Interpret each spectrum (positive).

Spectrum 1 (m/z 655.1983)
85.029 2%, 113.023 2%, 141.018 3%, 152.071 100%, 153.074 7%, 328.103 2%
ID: Ion formula C28H35N2O16+; adduct and structure open. Class: Organooxygen compounds. Confidence 0.99. RT = 2.3 min Energy setting: 35.
Fragment ions: 152.071 = C8H10NO2+
Candidates for C14H17NO8 [2M+H]+, with the chance of each: Acetaminophen glucuronide, CC(=O)Nc1ccc(OC2OC(C(=O)O)C(O)C(O)C2O)cc1: 0.30; none of these: 0.70

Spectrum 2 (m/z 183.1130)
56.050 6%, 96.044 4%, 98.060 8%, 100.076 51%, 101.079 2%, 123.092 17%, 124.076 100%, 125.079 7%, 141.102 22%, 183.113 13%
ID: Ion formula C9H15N2O2+; adduct and structure open. Confidence 0.97. RT = 2.3 min Energy setting: 35.
Fragment ions: 56.050 = C3H6N+ (loss of C6H9NO2); 96.044 = C5H6NO+ (loss of C4H9NO); 98.060 = C5H8NO+ (loss of C4H7NO); 100.076 = C5H10NO+ (loss of C4H5NO); 123.092 = C7H11N2+ (loss of C2H4O2); 124.076 = C7H10NO+ (loss of C2H5NO); 141.102 = C7H13N2O+ (loss of C2H2O); 183.113 = C9H15N2O2+ (precursor)
Candidates for C9H14N2O2 [M+H]+, with the chance of each: CC(=O)NCCCN1CC=CC1=O (in silico): 0.09; CC#CC(=O)NCCCNC(C)=O (in silico): 0.04; none of these: 0.87

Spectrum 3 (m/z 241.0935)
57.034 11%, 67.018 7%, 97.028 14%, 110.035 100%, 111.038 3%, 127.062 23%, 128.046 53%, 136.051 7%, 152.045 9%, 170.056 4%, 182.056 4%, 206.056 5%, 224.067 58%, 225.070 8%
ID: Ion formula C9H13N4O4+; adduct and structure open. Confidence 1.00. RT = 2.4 min Energy setting: 35.
Fragment ions: 57.034 = C3H5O+ (loss of C6H8N4O3); 67.018 = C4H3O+ (loss of C5H10N4O3); 97.028 = C5H5O2+ (loss of C4H8N4O2); 110.035 = C4H4N3O+ (loss of C5H9NO3); 127.062 = C4H7N4O+ (loss of C5H6O3); 128.046 = C4H6N3O2+ (loss of C5H7NO2); 136.051 = C6H6N3O+ (loss of C3H7NO3); 152.045 = C6H6N3O2+ (loss of C3H7NO2); 206.056 = C9H8N3O3+ (loss of H2O + NH3); 224.067 = C9H10N3O4+ (loss of NH3)

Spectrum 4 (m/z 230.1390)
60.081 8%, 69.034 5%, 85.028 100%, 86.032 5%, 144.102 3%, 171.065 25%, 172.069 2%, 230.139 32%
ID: acylcarnitine; CAR 4:1; C11H19NO4; [M+H]+. RT = 2.4 min Energy setting: 35.
Fragment ions: 60.081 = C3H10N+ (loss of C8H10O4); 69.034 = C4H5O+ (loss of C7H15NO3); 85.028 = C4H5O2+ (loss of C7H15NO2); 171.065 = C8H11O4+ (loss of C3H9N); 230.139 = C11H20NO4+ (precursor)

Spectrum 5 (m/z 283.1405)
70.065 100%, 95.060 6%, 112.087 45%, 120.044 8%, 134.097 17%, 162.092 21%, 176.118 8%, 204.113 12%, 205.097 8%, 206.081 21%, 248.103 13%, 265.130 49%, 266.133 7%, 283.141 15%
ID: Ion C12H19N4O4+, likely [M+H]+ of C12H18N4O4; structure open. Class: Carboxylic acids and derivatives. Confidence 0.94. RT = 2.6 min Energy setting: 35.
Fragment ions: 70.065 = C4H8N+; 95.060 = C5H7N2+ (loss of C7H12N2O4); 112.087 = C5H10N3+ (loss of C7H9NO4); 120.044 = C7H6NO+ (loss of C5H13N3O3); 134.097 = C9H12N+ (loss of C3H7N3O4); 162.092 = C10H12NO+ (loss of C2H7N3O3); 176.118 = C10H14N3+ (loss of C2H5NO4); 204.113 = C11H14N3O+ (loss of CH5NO3); 205.097 = C11H13N2O2+ (loss of CH6N2O2); 206.081 = C11H12NO3+ (loss of CH7N3O); 248.103 = C12H14N3O3+ (loss of H2O + NH3); 265.130 = C12H17N4O3+ (loss of H2O); 283.141 = C12H19N4O4+ (precursor)
Candidates for C12H18N4O4 [M+H]+, with the chance of each: N=C(N)NCCCC(C(=O)O)n1c(C=O)ccc1CO (in silico): 0.13; NC(N)=NCCCC(N=Cc1ccc(CO)o1)C(=O)O: 0.09; none of these: 0.78

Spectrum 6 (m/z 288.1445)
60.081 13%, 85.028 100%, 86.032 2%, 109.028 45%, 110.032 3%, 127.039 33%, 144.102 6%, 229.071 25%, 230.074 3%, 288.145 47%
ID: Ion formula C13H22NO6+; adduct and structure open. Class: Fatty Acyls. Confidence 1.00. RT = 2.6 min Energy setting: 35.
Fragment ions: 60.081 = C3H10N+; 85.028 = C4H5O2+; 109.028 = C6H5O2+ (loss of C7H17NO4); 127.039 = C6H7O3+ (loss of C7H15NO3); 144.102 = C7H14NO2+ (loss of C6H8O4); 229.071 = C10H13O6+ (loss of C3H9N); 288.145 = C13H22NO6+ (precursor)

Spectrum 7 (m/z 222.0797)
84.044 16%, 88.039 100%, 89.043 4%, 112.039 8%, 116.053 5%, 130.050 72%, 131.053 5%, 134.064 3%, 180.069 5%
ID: Ion C8H16NO4S+, likely [M+H]+ of C8H15NO4S; structure open. Class: Carboxylic acids and derivatives. Confidence 1.00. RT = 2.6 min Energy setting: 35.
Fragment ions: 84.044 = C4H6NO+ (loss of C4H10O3S); 88.039 = C3H6NO2+ (loss of C5H10O2S); 112.039 = C5H6NO2+ (loss of C3H10O2S); 116.053 = C5H10NS+ (loss of C3H6O4); 130.050 = C5H8NO3+ (loss of C3H8OS); 180.069 = C6H14NO3S+ (loss of C2H2O)
Candidates for C8H15NO4S [M+H]+, with the chance of each: N-Acetyl-S- (3-hydroxypropyl)-cysteine, CC(=O)NC(CSCCCO)C(=O)O: 0.30; N-Acetyl-S-(2-hydroxypropyl)-cysteine, CC(=O)NC(CSCC(C)O)C(=O)O: 0.30; none of these: 0.40

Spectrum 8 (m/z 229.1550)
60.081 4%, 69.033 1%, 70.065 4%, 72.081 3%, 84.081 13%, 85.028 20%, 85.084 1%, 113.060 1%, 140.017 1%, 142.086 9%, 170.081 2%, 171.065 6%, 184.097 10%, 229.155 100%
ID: Ion formula C11H21N2O3+; adduct and structure open. Confidence 0.97. RT = 2.6 min Energy setting: 35.
Fragment ions: 60.081 = C3H10N+ (loss of C8H11NO3); 69.033 = C4H5O+ (loss of C7H16N2O2); 70.065 = C4H8N+ (loss of C7H13NO3); 72.081 = C4H10N+ (loss of C7H11NO3); 84.081 = C5H10N+ (loss of C6H11NO3); 85.028 = C4H5O2+ (loss of C7H16N2O); 113.060 = C6H9O2+ (loss of C5H12N2O); 142.086 = C7H12NO2+ (loss of C4H9NO); 170.081 = C8H12NO3+ (loss of C3H9N); 184.097 = C9H14NO3+ (loss of C2H7N); 229.155 = C11H21N2O3+ (precursor)

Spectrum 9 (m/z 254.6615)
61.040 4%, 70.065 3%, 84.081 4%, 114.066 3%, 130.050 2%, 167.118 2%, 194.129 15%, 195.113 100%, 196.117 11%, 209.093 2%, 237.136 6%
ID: Unassigned. RT = 2.6 min Energy setting: 35.

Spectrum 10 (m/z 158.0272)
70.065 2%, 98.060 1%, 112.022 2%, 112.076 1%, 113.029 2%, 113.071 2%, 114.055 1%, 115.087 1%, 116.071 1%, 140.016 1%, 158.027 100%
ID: Ion C6H8NO2S+, likely [M+H]+ of C6H7NO2S; structure open. Confidence 0.91. RT = 2.6 min Energy setting: 35.
Fragment ions: 70.065 = C4H8N+ (loss of C2O2S); 98.060 = C5H8NO+ (loss of COS); 112.022 = C5H6NS+ (loss of CH2O2); 114.055 = C5H8NO2+ (loss of CS); 140.016 = C6H6NOS+ (loss of H2O); 158.027 = C6H8NO2S+ (precursor)
Candidates for C6H7NO2S [M+H]+, with the chance of each: Cc1ncsc1CC(=O)O: 0.24; none of these: 0.76

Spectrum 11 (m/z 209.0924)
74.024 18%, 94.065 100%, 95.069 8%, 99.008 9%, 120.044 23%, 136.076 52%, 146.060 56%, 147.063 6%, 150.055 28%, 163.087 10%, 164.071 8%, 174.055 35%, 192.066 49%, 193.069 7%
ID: [M+H]+, C10H12N2O3, Nc1ccccc1C(=O)CC(N)C(=O)O, Kynurenine [level 2]. Class: Organic oxygen compounds / Organooxygen compounds. RT = 2.6 min Energy setting: 35.
Fragment ions: 74.024 = C2H4NO2+ (loss of C8H9NO); 94.065 = C6H8N+ (piece *c1ccccc1N); 99.008 = C4H3O3+ (loss of C6H10N2); 120.044 = C7H6NO+ (piece *C(=O)c1ccccc1N); 136.076 = C8H10NO+ (piece *CC(=O)c1ccccc1N); 146.060 = C9H8NO+ (loss of CH5NO2); 150.055 = C8H8NO2+ (loss of C2H5NO); 163.087 = C9H11N2O+ (loss of CH2O2); 164.071 = C9H10NO2+ (loss of CH3NO); 174.055 = C10H8NO2+ (loss of H2O + NH3); 192.066 = C10H10NO3+ (loss of NH3)

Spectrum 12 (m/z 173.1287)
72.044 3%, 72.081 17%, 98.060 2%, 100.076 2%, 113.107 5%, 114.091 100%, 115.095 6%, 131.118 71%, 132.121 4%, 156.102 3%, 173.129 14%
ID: C8H16N2O2, seen as [M+H]+. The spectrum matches N-(4-acetamidobutyl)acetamide, CC(=O)NCCCCNC(C)=O (MSI level 2). Compound class: Organic acids and derivatives / Carboxylic acids and derivatives. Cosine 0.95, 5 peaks. RT = 2.7 min Energy setting: 35.
Fragment ions: 72.044 = C3H6NO+ (loss of C5H11NO); 72.081 = C4H10N+ (loss of C4H7NO2); 113.107 = C6H13N2+ (loss of C2H4O2); 114.091 = C6H12NO+ (piece *CCCCNC(C)=O); 131.118 = C6H15N2O+ (loss of C2H2O); 173.129 = C8H17N2O2+ (precursor)

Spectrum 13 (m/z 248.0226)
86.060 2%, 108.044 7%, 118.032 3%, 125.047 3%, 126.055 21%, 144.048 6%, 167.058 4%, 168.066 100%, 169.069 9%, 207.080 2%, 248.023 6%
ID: Ion C8H10NO6S+, likely [M+H]+ of C8H9NO6S; structure open. Class: Organic sulfuric acids and derivatives. Confidence 0.99. RT = 2.8 min Energy setting: 35.
Fragment ions: 108.044 = C6H6NO+ (loss of C2H4O5S); 126.055 = C6H8NO2+ (loss of C2H2O4S); 168.066 = C8H10NO3+ (loss of SO3); 248.023 = C8H10NO6S+ (precursor)
Candidates for C8H9NO6S [M+H]+, with the chance of each: (5-acetamido-2-hydroxyphenyl) hydrogen sulfate, CC(=O)Nc1ccc(O)c(OS(=O)(=O)O)c1: 0.30; CC(=O)Nc1ccc(OS(=O)(=O)O)c(O)c1 (in silico): 0.08; 4-(acetylamino)-3-hydroxyphenyl hydrogen sulfate, CC(=O)Nc1ccc(OS(=O)(=O)O)cc1O: 0.05; none of these: 0.57

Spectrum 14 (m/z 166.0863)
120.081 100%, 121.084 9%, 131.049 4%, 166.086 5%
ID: Level 2: Phenylalanine | C9H11NO2 | [M+H]+ | NC(Cc1ccccc1)C(=O)O. Class: Organic acids and derivatives / Carboxylic acids and derivatives. RT = 2.8 min Energy setting: 35.
Fragment ions: 120.081 = C8H10N+ (loss of CH2O2); 131.049 = C9H7O+ (loss of H2O + NH3); 166.086 = C9H12NO2+ (precursor)

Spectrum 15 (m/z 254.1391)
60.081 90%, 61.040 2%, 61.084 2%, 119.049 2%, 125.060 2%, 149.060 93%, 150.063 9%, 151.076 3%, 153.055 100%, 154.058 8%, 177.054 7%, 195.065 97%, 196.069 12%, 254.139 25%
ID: Ion formula C13H20NO4+; adduct and structure open. Class: Carboxylic acids and derivatives. Confidence 0.99. RT = 2.9 min Energy setting: 35.
Fragment ions: 60.081 = C3H10N+ (loss of C10H10O4); 149.060 = C9H9O2+ (loss of C4H11NO2); 153.055 = C8H9O3+ (loss of C5H11NO); 177.054 = C10H9O3+ (loss of C3H11NO); 195.065 = C10H11O4+ (loss of C3H9N); 254.139 = C13H20NO4+ (precursor)

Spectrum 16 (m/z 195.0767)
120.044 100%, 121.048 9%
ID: C9H10N2O3, seen as [M+H]+; assigned to 4-Aminohippuric acid, Nc1ccc(C(=O)NCC(=O)O)cc1. Confidence 0.94. RT = 2.9 min Energy setting: 35.
Fragment ions: 120.044 = C7H6NO+ (piece *C(=O)c1ccc(N)cc1)
Candidates for C9H10N2O3 [M+H]+, with the chance of each: 4-Aminohippuric acid, Nc1ccc(C(=O)NCC(=O)O)cc1: 0.94; none of these: 0.06

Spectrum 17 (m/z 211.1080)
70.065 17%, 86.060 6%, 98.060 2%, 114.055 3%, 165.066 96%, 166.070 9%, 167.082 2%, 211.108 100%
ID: Ion C10H15N2O3+, likely [M+H]+ of C10H14N2O3; structure open. Class: Carboxylic acids and derivatives. Confidence 0.92. RT = 3.0 min Energy setting: 35.
Fragment ions: 70.065 = C4H8N+ (loss of C6H7NO3); 86.060 = C4H8NO+ (loss of C6H7NO2); 165.066 = C8H9N2O2+ (loss of C2H6O); 211.108 = C10H15N2O3+ (precursor)
Candidates for C10H14N2O3 [M+H]+, with the chance of each: Cyclic-Pro-hyp, O=C1C2CC(O)CN2C(=O)C2CCCN12: 0.37; C=CCC1C(=O)N2CCCC2C(=O)N1O: 0.05; none of these: 0.58

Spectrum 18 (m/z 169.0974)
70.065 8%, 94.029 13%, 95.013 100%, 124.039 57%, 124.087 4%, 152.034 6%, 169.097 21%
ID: Ion C8H13N2O2+, likely [M+H]+ of C8H12N2O2; structure open. Confidence 0.82. RT = 3.0 min Energy setting: 35.
Fragment ions: 70.065 = C4H8N+ (loss of C4H5NO2); 94.029 = C5H4NO+ (loss of C3H9NO); 95.013 = C5H3O2+ (loss of C3H10N2); 124.039 = C6H6NO2+ (loss of C2H7N); 169.097 = C8H13N2O2+ (precursor)
Candidates for C8H12N2O2 [M+H]+, with the chance of each: N-(3-aminopropyl)furan-2-carboxamide, NCCCNC(=O)c1ccco1: 0.44; Cyclo(-Ala-Pro), CC1N=C(O)C2CCCN2C1=O: 0.15; none of these: 0.41

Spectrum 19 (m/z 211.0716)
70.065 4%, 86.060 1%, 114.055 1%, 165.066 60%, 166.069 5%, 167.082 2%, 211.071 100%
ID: Ion C9H11N2O4+, likely [M+H]+ of C9H10N2O4; structure open. Class: Carboxylic acids and derivatives. Confidence 0.98. RT = 3.0 min Energy setting: 35.
Fragment ions: 70.065 = C4H8N+ (loss of C5H3NO4); 165.066 = C8H9N2O2+ (loss of CH2O2); 211.071 = C9H11N2O4+ (precursor)

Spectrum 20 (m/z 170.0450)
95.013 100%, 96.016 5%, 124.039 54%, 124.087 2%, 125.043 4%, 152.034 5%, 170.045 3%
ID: C7H7NO4, seen as [M+H]+; assigned to N-(2-furoyl)glycine, O=C(O)CNC(=O)c1ccco1. Class: Carboxylic acids and derivatives. Confidence 0.96. RT = 3.0 min Energy setting: 35.
Fragment ions: 95.013 = C5H3O2+ (piece *C(=O)c1ccco1); 124.039 = C6H6NO2+ (loss of CH2O2); 152.034 = C7H6NO3+ (loss of H2O); 170.045 = C7H8NO4+ (precursor)
Candidates for C7H7NO4 [M+H]+, with the chance of each: N-(2-furoyl)glycine, O=C(O)CNC(=O)c1ccco1: 0.96; none of these: 0.04

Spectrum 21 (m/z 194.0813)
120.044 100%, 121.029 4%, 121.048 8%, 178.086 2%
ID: Ion C10H12NO3+, likely [M+H]+ of C10H11NO3; structure open. Confidence 0.96. RT = 3.1 min Energy setting: 35.
Fragment ions: 120.044 = C7H6NO+ (loss of C3H6O2)
Candidates for C10H11NO3 [M+H]+, with the chance of each: Methyl 2-Acetamidobenzoate, COC(=O)c1ccccc1NC(C)=O: 0.33; none of these: 0.67

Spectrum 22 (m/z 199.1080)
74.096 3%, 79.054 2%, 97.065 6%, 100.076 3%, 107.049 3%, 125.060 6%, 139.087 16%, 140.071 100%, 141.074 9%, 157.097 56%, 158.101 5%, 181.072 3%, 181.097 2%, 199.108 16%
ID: Ion C9H15N2O3+, likely [M+H]+ of C9H14N2O3; structure open. Confidence 0.86. RT = 3.1 min Energy setting: 35.
Fragment ions: 97.065 = C6H9O+ (loss of C3H6N2O2); 125.060 = C7H9O2+ (loss of C2H6N2O); 139.087 = C7H11N2O+ (loss of C2H4O2); 140.071 = C7H10NO2+ (loss of C2H5NO); 157.097 = C7H13N2O2+ (loss of C2H2O); 199.108 = C9H15N2O3+ (precursor)

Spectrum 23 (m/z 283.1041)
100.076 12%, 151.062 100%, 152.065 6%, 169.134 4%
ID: Ion C11H15N4O5+, likely [M+H]+ of C11H14N4O5; structure open. Confidence 0.85. RT = 3.1 min Energy setting: 35.
Fragment ions: 100.076 = C5H10NO+ (loss of C6H5N3O4); 151.062 = C6H7N4O+ (loss of C5H8O4)

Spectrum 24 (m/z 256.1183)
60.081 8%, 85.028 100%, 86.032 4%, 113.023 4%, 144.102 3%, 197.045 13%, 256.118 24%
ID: Ion formula C12H18NO5+; adduct and structure open. Confidence 0.99. RT = 3.2 min Energy setting: 35.
Fragment ions: 60.081 = C3H10N+ (loss of C9H8O5); 85.028 = C4H5O2+ (loss of C8H13NO3); 197.045 = C9H9O5+ (loss of C3H9N); 256.118 = C12H18NO5+ (precursor)

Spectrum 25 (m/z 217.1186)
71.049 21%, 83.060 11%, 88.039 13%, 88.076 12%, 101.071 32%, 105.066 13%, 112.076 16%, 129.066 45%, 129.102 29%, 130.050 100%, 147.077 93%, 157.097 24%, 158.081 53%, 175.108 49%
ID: Ion C9H17N2O4+, likely [M+H]+ of C9H16N2O4; structure open. Class: Carboxylic acids and derivatives. Confidence 1.00. RT = 3.2 min Energy setting: 35.
Fragment ions: 71.049 = C4H7O+ (loss of C5H10N2O3); 83.060 = C4H7N2+ (loss of C5H10O4); 88.039 = C3H6NO2+ (loss of C6H11NO2); 88.076 = C4H10NO+ (loss of C5H7NO3); 101.071 = C4H9N2O+ (loss of C5H8O3); 105.066 = C3H9N2O2+ (loss of C6H8O2); 112.076 = C6H10NO+ (loss of C3H7NO3); 129.066 = C5H9N2O2+ (loss of C4H8O2); 129.102 = C6H13N2O+ (loss of C3H4O3); 130.050 = C5H8NO3+ (loss of C4H9NO); 147.077 = C5H11N2O3+ (loss of C4H6O); 157.097 = C7H13N2O2+ (loss of C2H4O2); 158.081 = C7H12NO3+ (loss of C2H5NO); 175.108 = C7H15N2O3+ (loss of C2H2O)

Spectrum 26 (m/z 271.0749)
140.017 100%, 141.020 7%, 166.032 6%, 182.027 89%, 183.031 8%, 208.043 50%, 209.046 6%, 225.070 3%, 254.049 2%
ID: Ion formula C11H15N2O4S+; adduct and structure open. Class: Carboxylic acids and derivatives. Confidence 1.00. RT = 3.2 min Energy setting: 35.
Fragment ions: 140.017 = C6H6NOS+ (loss of C5H9NO3); 166.032 = C8H8NOS+ (loss of C3H7NO3); 182.027 = C8H8NO2S+ (loss of C3H7NO2); 208.043 = C10H10NO2S+ (loss of CH5NO2)

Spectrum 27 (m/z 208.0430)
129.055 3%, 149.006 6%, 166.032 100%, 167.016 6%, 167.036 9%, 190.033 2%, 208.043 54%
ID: Ion formula C10H10NO2S+; adduct and structure open. Confidence 1.00. RT = 3.2 min Energy setting: 35.
Fragment ions: 149.006 = C8H5OS+ (loss of C2H5NO); 166.032 = C8H8NOS+ (loss of C2H2O); 167.016 = C8H7O2S+ (loss of C2H3N); 208.043 = C10H10NO2S+ (precursor)

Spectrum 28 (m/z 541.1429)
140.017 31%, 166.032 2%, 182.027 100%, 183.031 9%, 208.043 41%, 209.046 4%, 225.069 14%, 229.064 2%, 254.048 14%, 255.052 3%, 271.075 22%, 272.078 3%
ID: Ion formula C22H29N4O8S2+; adduct and structure open. Class: Carboxylic acids and derivatives. Confidence 0.99. RT = 3.3 min Energy setting: 35.
Fragment ions: 140.017 = C6H6NOS+; 182.027 = C8H8NO2S+; 208.043 = C10H10NO2S+; 254.048 = C11H12NO4S+
Candidates for C11H14N2O4S [2M+H]+, with the chance of each: 3-(Cystein-S-yl)paracetamol, CC(=O)Nc1ccc(O)c(SCC(N)C(=O)O)c1: 0.30; none of these: 0.70

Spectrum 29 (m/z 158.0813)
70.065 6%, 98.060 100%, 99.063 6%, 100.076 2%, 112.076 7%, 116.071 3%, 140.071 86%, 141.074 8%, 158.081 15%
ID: Ion formula C7H12NO3+; adduct and structure open. Confidence 1.00. RT = 3.3 min Energy setting: 35.
Fragment ions: 70.065 = C4H8N+ (loss of C3H4O3); 98.060 = C5H8NO+ (loss of C2H4O2); 112.076 = C6H10NO+ (loss of CH2O2); 140.071 = C7H10NO2+ (loss of H2O); 158.081 = C7H12NO3+ (precursor)

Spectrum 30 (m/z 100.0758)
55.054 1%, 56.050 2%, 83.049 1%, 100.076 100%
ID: Ion formula C5H10NO+; adduct and structure open. Confidence 1.00. RT = 3.3 min Energy setting: 35.
Fragment ions: 55.054 = C4H7+ (loss of CH3NO); 56.050 = C3H6N+ (loss of C2H4O); 83.049 = C5H7O+ (loss of NH3); 100.076 = C5H10NO+ (precursor)

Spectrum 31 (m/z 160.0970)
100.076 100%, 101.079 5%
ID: Ion C7H14NO3+, likely [M+H]+ of C7H13NO3; structure open. Confidence 0.99. RT = 3.3 min Energy setting: 35.
Fragment ions: 100.076 = C5H10NO+ (loss of C2H4O2)
Candidates for C7H13NO3 [M+H]+, with the chance of each: C2:0 N-Acyl 5-aminovaleric acid, CC(=O)NCCCCC(=O)O: 0.36; none of these: 0.64

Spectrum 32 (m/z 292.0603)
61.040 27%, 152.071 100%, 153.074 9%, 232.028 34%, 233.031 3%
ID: Ion formula probably C9H14N3O6S+. Confidence 0.85. RT = 3.4 min Energy setting: 35.
Fragment ions: 152.071 = C8H10NO2+ (loss of CH4N2O4S); 232.028 = C8H10NO5S+ (loss of CH4N2O)

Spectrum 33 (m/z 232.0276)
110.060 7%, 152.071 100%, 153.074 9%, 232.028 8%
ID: C8H9NO5S, seen as [M+H]+; assigned to Paracetamol sulfate, CC(=O)Nc1ccc(OS(=O)(=O)O)cc1. Class: Organic sulfuric acids and derivatives. Confidence 0.91. RT = 3.4 min Energy setting: 35.
Fragment ions: 110.060 = C6H8NO+ (loss of C2H2O4S); 152.071 = C8H10NO2+ (piece *Oc1ccc(NC(C)=O)cc1); 232.028 = C8H10NO5S+ (precursor)
Candidates for C8H9NO5S [M+H]+, with the chance of each: Paracetamol sulfate, CC(=O)Nc1ccc(OS(=O)(=O)O)cc1: 0.91; none of these: 0.09

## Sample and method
Acquired on: Thermo Orbitrap Exploris 480
Study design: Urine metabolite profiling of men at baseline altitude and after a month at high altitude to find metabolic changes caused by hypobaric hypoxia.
Run type: pooled QC
Run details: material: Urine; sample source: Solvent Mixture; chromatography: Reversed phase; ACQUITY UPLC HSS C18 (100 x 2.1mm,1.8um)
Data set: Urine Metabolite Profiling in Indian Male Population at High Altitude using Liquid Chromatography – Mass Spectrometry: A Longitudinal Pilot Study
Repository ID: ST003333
